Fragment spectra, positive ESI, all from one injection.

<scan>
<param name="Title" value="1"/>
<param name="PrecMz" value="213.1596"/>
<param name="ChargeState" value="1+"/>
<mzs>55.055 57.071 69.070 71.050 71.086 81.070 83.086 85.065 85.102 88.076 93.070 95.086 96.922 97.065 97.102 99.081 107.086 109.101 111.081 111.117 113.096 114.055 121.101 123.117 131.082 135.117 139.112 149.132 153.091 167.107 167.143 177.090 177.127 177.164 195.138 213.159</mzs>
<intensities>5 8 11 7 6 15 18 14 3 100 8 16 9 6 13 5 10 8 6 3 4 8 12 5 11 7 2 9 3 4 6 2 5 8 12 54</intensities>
<ann>"C4H7+" "C4H9+" "C5H9+" "C4H7O+" "C5H11+" "C6H9+" "C6H11+" "C5H9O+" "" "C4H10NO+" "C7H9+" "C7H11+" "" "C6H9O+" "C7H13+" "C6H11O+" "C8H11+" "C8H13+" "C7H11O+" "" "C7H13O+" "C5H8NO2+ (C6H13N lost)" "C9H13+ (C2H8N2O2 lost)" "C9H15+ (C2H6N2O2 lost)" "C5H11N2O2+ (C6H10 lost)" "C10H15+ (CH6N2O2 lost)" "" "" "" "C10H15O2+ (CH6N2 lost)" "" "" "" "" "" "C11H21N2O2+ (precursor)"</ann>
</scan>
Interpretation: Likely formula C11H20N2O2 ([M+H]+, ion C11H21N2O2+). (p = 0.94). Elutes at 1240 s.
Structure candidates for C11H20N2O2 [M+H]+, most likely first: N-cyclohexylmorpholine-4-carboxamide, O=C(NC1CCCCC1)N1CCOCC1 0.15 | other 0.85

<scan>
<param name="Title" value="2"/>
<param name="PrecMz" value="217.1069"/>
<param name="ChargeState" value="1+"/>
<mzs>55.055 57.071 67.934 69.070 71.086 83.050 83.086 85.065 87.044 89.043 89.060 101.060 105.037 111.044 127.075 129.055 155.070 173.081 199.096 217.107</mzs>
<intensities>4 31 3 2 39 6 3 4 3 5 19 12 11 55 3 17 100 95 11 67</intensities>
<ann>"C4H7+" "C4H9+" "" "" "C5H11+" "C5H7O+" "" "C5H9O+" "" "" "C4H9O2+" "C5H9O2+" "" "C6H7O2+" "" "C6H9O3+ (C4H8O2 lost)" "C8H11O3+ (C2H6O2 lost)" "C8H13O4+ (C2H4O lost)" "C10H15O4+ (H2O lost)" "C10H17O5+ (precursor)"</ann>
</scan>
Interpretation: Composition C10H17O5+; not identified further. (p = 0.99). Elutes at 1243 s.

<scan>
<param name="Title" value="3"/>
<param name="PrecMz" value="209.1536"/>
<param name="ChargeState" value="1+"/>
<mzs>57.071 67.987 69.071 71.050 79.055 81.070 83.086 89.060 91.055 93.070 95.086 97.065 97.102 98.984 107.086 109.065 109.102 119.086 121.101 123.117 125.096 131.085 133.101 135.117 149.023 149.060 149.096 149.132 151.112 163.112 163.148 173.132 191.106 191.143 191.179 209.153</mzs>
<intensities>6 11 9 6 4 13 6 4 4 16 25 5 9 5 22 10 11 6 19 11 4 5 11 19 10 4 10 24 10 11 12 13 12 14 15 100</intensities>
<ann>"C4H9+" "" "C5H9+" "C4H7O+" "C6H7+" "C6H9+" "C6H11+" "" "C7H7+" "C7H9+" "C7H11+" "C6H9O+" "C7H13+" "" "C8H11+" "C7H9O+" "C8H13+" "C9H11+ (C4H10O2 lost)" "C9H13+ (C4H8O2 lost)" "C9H15+ (C4H6O2 lost)" "C8H13O+ (C5H8O lost)" "C10H11+ (C3H10O2 lost)" "C10H13+ (C3H8O2 lost)" "C10H15+ (C3H6O2 lost)" "" "" "C10H13O+ (C3H8O lost)" "C11H17+ (C2H4O2 lost)" "C10H15O+ (C3H6O lost)" "C11H15O+ (C2H6O lost)" "C12H19+ (CH2O2 lost)" "C13H17+ (2 H2O lost)" "" "C13H19O+ (H2O lost)" "" "C13H21O2+ (precursor)"</ann>
</scan>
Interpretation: Composition C13H21O2+; not identified further. (p = 1.00). Elutes at 1243 s.

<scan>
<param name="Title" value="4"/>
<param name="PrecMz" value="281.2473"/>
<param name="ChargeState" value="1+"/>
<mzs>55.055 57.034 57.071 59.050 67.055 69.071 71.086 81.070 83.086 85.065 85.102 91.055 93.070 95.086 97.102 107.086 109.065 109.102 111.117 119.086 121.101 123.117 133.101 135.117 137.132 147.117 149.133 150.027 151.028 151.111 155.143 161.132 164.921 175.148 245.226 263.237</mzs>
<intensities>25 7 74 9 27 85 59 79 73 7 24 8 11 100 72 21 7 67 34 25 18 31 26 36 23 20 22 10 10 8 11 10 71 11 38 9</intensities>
<ann>"C4H7+" "C3H5O+" "C4H9+" "C3H7O+" "C5H7+" "C5H9+" "C5H11+" "C6H9+" "C6H11+" "C5H9O+" "C6H13+" "C7H7+" "C7H9+" "C7H11+" "C7H13+" "C8H11+" "C7H9O+" "C8H13+" "C8H15+" "C9H11+" "C9H13+" "C9H15+" "C10H13+" "C10H15+" "C10H17+" "C11H15+" "C11H17+" "" "" "C10H15O+" "C10H19O+" "" "" "" "" "C18H31O+ (H2O lost)"</ann>
</scan>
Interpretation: Composition C18H33O2+; not identified further. Class: Fatty Acyls. (p = 1.00). Elutes at 1246 s.

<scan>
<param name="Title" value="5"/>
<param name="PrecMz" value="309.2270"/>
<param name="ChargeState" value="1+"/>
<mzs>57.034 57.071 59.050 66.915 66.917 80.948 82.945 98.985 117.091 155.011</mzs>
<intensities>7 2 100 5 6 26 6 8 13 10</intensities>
<ann>"C3H5O+" "" "C3H7O+" "" "" "" "" "" "C6H13O2+" ""</ann>
</scan>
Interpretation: Likely formula C15H32O6 ([M+H]+, ion C15H33O6+). Class: Organooxygen compounds. (p = 0.92). Elutes at 1249 s.
Structure candidates for C15H32O6 [M+H]+, most likely first: PPG (5), CC(O)COC(C)COC(C)COC(C)COC(C)CO 0.30 | CC(O)COCC(C)OC(C)COCC(C)OC(C)CO 0.05 | CC(O)COC(C)COCC(C)OCC(C)OCC(C)O 0.03 | other 0.62

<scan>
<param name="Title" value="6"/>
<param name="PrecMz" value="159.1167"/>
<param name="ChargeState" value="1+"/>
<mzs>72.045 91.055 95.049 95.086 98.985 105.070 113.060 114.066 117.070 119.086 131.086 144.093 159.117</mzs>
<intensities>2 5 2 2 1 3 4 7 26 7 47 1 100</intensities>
<ann>"" "C7H7+ (C5H8 lost)" "" "" "" "C8H9+ (C4H6 lost)" "" "" "C9H9+ (C3H6 lost)" "C9H11+ (C3H4 lost)" "C10H11+ (C2H4 lost)" "" "C12H15+ (precursor)"</ann>
</scan>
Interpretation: Composition C12H15+; not identified further. (p = 0.97). Elutes at 1256 s.

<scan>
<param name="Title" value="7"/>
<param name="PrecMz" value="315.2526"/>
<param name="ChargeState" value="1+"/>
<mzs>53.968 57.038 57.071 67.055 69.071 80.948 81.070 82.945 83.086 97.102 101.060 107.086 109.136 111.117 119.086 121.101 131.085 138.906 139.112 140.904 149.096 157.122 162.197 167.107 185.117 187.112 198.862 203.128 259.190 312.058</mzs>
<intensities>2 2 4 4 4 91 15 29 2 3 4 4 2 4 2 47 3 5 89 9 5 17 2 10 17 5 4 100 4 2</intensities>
<ann>"" "" "" "" "" "" "C6H9+" "" "" "" "" "C8H11+" "" "C8H15+" "" "C9H13+" "" "" "C9H15O+" "" "C10H13O+" "C9H17O2+" "" "C10H15O2+" "C10H17O3+" "" "" "C10H19O4+" "C14H27O4+ (C4H8 lost)" ""</ann>
</scan>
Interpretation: Likely formula C18H34O4 ([M+H]+, ion C18H35O4+). Class: Fatty Acyls. (p = 1.00). Elutes at 1259 s.
Structure candidates for C18H34O4 [M+H]+, most likely first: Dibutyl sebacate, CCCCOC(=O)CCCCCCCCC(=O)OCCCC 0.28 | bis(2-methylpropyl) decanedioate, CC(C)COC(=O)CCCCCCCCC(=O)OCC(C)C 0.06 | 1-O-butyl 10-O-(2-methylpropyl) decanedioate, CCCCOC(=O)CCCCCCCCC(=O)OCC(C)C 0.03 | other 0.63

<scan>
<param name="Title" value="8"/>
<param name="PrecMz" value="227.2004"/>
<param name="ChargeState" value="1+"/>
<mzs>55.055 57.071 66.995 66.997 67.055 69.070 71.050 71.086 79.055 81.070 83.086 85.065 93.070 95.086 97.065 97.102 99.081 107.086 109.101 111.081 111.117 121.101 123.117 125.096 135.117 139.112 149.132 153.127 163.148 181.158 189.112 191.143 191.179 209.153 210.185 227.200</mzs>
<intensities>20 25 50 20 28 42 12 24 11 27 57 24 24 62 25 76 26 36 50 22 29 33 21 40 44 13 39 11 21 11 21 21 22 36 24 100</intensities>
<ann>"C4H7+" "C4H9+" "" "" "C5H7+" "C5H9+" "C4H7O+" "C5H11+" "C6H7+" "C6H9+" "C6H11+" "C5H9O+" "C7H9+" "C7H11+" "C6H9O+" "C7H13+" "C6H11O+" "C8H11+" "C8H13+" "C7H11O+" "C8H15+" "C9H13+" "C9H15+" "C8H13O+" "" "C9H15O+ (C5H12O lost)" "C11H17+ (C3H10O2 lost)" "C10H17O+ (C4H10O lost)" "C12H19+ (C2H8O2 lost)" "C12H21O+ (C2H6O lost)" "" "" "C14H23+ (2 H2O lost)" "" "" "C14H27O2+ (precursor)"</ann>
</scan>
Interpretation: Composition C14H27O2+; not identified further. (p = 1.00). Elutes at 1263 s.

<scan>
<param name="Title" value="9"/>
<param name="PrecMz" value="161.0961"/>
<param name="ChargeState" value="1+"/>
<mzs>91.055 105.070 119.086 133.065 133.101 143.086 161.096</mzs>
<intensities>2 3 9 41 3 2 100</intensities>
<ann>"C7H7+ (C4H6O lost)" "C8H9+ (C3H4O lost)" "C9H11+ (C2H2O lost)" "C9H9O+ (C2H4 lost)" "C10H13+ (CO lost)" "C11H11+ (H2O lost)" "C11H13O+ (precursor)"</ann>
</scan>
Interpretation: Composition C11H13O+; not identified further. (p = 1.00). Elutes at 1266 s.

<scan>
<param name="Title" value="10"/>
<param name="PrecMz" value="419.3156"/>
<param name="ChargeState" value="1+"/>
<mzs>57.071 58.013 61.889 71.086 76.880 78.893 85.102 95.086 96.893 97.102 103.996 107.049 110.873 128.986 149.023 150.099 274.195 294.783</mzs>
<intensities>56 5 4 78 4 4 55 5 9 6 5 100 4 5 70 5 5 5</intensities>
<ann>"C4H9+" "" "" "C5H11+" "" "" "C6H13+" "C7H11+" "" "C7H13+" "" "C7H7O+" "" "" "C8H5O3+" "" "" ""</ann>
</scan>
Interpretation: Likely formula C26H42O4 ([M+H]+, ion C26H43O4+). (p = 0.95). Elutes at 1269 s.

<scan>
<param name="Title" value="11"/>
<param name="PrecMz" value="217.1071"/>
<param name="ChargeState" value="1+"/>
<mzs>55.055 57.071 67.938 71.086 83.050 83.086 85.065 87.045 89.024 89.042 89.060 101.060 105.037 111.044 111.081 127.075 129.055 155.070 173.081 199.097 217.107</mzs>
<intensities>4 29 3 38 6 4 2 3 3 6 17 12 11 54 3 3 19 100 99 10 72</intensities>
<ann>"C4H7+" "C4H9+" "" "C5H11+" "C5H7O+" "" "" "" "" "" "C4H9O2+" "C5H9O2+" "" "C6H7O2+" "" "" "C6H9O3+ (C4H8O2 lost)" "C8H11O3+ (C2H6O2 lost)" "C8H13O4+ (C2H4O lost)" "C10H15O4+ (H2O lost)" "C10H17O5+ (precursor)"</ann>
</scan>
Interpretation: Composition C10H17O5+; not identified further. (p = 0.99). Elutes at 1276 s.

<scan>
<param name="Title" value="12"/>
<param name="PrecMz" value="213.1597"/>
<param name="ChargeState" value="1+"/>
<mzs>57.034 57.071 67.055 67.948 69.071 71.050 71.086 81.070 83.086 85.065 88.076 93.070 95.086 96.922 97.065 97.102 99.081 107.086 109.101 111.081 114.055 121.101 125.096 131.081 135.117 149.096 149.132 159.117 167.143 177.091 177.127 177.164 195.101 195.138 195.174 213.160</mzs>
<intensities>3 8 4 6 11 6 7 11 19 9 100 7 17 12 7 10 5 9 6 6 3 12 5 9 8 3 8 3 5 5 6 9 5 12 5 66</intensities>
<ann>"" "C4H9+" "C5H7+" "" "C5H9+" "C4H7O+" "C5H11+" "C6H9+" "C6H11+" "C5H9O+" "C4H10NO+" "C7H9+" "C7H11+" "" "C6H9O+" "C7H13+" "C6H11O+" "C8H11+" "C8H13+" "C7H11O+" "" "C9H13+ (C2H8N2O2 lost)" "C8H13O+ (C3H8N2O lost)" "C5H11N2O2+ (C6H10 lost)" "C10H15+ (CH6N2O2 lost)" "" "" "" "" "" "" "" "" "" "" "C11H21N2O2+ (precursor)"</ann>
</scan>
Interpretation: Likely formula C11H20N2O2 ([M+H]+, ion C11H21N2O2+). (p = 0.97). Elutes at 1276 s.
Structure candidates for C11H20N2O2 [M+H]+, most likely first: N-cyclohexylmorpholine-4-carboxamide, O=C(NC1CCCCC1)N1CCOCC1 0.36 | other 0.64

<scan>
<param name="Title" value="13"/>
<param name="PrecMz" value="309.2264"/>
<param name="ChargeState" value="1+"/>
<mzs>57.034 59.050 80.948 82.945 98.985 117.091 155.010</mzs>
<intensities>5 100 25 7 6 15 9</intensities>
<ann>"C3H5O+" "C3H7O+" "" "" "" "C6H13O2+" ""</ann>
</scan>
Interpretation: Likely formula C15H32O6 ([M+H]+, ion C15H33O6+). Class: Organooxygen compounds. (p = 0.92). Elutes at 1283 s.
Structure candidates for C15H32O6 [M+H]+, most likely first: PPG (5), CC(O)COC(C)COC(C)COC(C)COC(C)CO 0.30 | CC(O)COCC(C)OC(C)COCC(C)OC(C)CO 0.05 | CC(O)COC(C)COCC(C)OCC(C)OCC(C)O 0.03 | other 0.62

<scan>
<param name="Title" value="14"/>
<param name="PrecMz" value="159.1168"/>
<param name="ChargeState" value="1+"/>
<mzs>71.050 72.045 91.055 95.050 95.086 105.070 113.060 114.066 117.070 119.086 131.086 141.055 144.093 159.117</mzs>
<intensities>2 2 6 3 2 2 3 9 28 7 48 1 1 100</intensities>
<ann>"" "" "C7H7+ (C5H8 lost)" "" "" "" "" "" "C9H9+ (C3H6 lost)" "C9H11+ (C3H4 lost)" "C10H11+ (C2H4 lost)" "" "" "C12H15+ (precursor)"</ann>
</scan>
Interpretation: Composition C12H15+; not identified further. (p = 0.97). Elutes at 1289 s.

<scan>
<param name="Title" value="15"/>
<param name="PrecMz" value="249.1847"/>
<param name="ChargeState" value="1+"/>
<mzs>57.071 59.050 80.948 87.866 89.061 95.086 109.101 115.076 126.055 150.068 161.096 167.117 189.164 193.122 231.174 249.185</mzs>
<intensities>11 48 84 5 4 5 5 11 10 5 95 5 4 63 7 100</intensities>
<ann>"C4H9+" "C3H7O+" "" "" "" "C7H11+" "C8H13+" "C6H11O2+" "" "" "C11H13O+ (C5H12O lost)" "" "C14H21+ (C2H4O2 lost)" "C12H17O2+ (C4H8 lost)" "C16H23O+ (H2O lost)" "C16H25O2+ (precursor)"</ann>
</scan>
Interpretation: Likely formula C16H24O2 ([M+H]+, ion C16H25O2+). (p = 0.97). Elutes at 1293 s.

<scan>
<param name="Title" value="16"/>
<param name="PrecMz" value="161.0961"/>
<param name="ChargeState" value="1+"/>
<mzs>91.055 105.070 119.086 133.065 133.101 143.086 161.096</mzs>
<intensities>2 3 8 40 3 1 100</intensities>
<ann>"C7H7+ (C4H6O lost)" "C8H9+ (C3H4O lost)" "C9H11+ (C2H2O lost)" "C9H9O+ (C2H4 lost)" "C10H13+ (CO lost)" "" "C11H13O+ (precursor)"</ann>
</scan>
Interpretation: Composition C11H13O+; not identified further. (p = 1.00). Elutes at 1299 s.

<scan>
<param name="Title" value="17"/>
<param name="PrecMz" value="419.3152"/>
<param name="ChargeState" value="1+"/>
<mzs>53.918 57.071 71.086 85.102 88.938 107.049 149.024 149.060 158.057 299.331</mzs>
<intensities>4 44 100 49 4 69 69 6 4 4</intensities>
<ann>"" "C4H9+" "C5H11+" "C6H13+" "" "C7H7O+" "C8H5O3+" "C9H9O2+" "" ""</ann>
</scan>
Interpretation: Composition C26H43O4+; not identified further. (p = 1.00). Elutes at 1302 s.

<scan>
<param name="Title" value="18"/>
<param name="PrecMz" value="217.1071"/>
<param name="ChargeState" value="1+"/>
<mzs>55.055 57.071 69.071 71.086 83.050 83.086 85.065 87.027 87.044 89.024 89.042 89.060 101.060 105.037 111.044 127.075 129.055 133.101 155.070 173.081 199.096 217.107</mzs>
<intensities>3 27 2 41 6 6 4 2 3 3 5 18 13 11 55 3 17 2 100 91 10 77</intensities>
<ann>"" "C4H9+" "" "C5H11+" "C5H7O+" "C6H11+" "C5H9O+" "" "" "" "" "C4H9O2+" "C5H9O2+" "" "C6H7O2+" "" "C6H9O3+ (C4H8O2 lost)" "" "C8H11O3+ (C2H6O2 lost)" "C8H13O4+ (C2H4O lost)" "C10H15O4+ (H2O lost)" "C10H17O5+ (precursor)"</ann>
</scan>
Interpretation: Composition C10H17O5+; not identified further. (p = 0.99). Elutes at 1309 s.

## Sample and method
Instrument: Q Exactive
Study design: Spatial metabolomics of deep-sea mussel gill tissue hosting intracellular symbiotic bacteria. The UPLC-MS/MS assay profiles gill filament extracts from several Bathymodiolus and related mussel species, alongside blanks.
Run type: blank
Dataset: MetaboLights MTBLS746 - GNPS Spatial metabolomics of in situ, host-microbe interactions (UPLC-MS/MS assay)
